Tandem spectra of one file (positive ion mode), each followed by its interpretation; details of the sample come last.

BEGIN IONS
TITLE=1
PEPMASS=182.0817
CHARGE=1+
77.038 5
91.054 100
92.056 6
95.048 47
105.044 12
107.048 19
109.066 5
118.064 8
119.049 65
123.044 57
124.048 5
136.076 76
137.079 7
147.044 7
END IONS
Tyrosine, C9H11NO3, [M+H]+, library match (level 2). SMILES NC(Cc1ccc(O)cc1)C(=O)O. RT = 21 s

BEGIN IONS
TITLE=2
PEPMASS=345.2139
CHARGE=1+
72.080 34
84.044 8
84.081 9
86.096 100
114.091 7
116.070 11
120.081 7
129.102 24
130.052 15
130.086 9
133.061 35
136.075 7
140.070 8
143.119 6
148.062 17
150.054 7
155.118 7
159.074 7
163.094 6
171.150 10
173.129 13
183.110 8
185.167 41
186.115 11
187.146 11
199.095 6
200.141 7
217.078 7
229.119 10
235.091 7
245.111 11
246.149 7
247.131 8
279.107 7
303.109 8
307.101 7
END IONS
Fragments: 229.119 C10H17N2O4+, 173.129 C8H17N2O2+, 133.061 C4H9N2O3+, 129.102 C6H13N2O+, 86.096 C5H12N+, 72.080 C4H10N+. Likely formula C15H28N4O5 ([M+H]+, ion C15H29N4O5+). Likely class: Polypeptides. RT = 27 s

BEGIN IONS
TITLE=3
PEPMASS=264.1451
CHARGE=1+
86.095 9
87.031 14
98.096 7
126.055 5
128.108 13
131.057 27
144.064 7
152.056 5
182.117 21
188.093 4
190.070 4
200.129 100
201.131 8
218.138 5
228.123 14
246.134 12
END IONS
Fragment formulas: 228.123 C11H18NO4+, 200.129 C10H18NO3+, 182.117 C10H16NO2+, 128.108 C7H14NO+. Likely formula C11H21NO6 ([M+H]+, ion C11H22NO6+). Likely class: Carboxylic acids and derivatives. RT = 26 s.
Chance of each structure for C11H21NO6 [M+H]+: 0.19 CC(C)CC(NCC(=O)C(O)C(O)CO)C(=O)O; 0.16 CC(C)CC(NCC1(O)OCC(O)C1O)C(=O)O (in silico); 0.65 none of these

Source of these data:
Organism: Malus domestica
Instrument: maXis
Strain: Granny
Extract: ethanol-water (9:1)
Method: maXis Impact HD, C18, positive
Material: apple cider
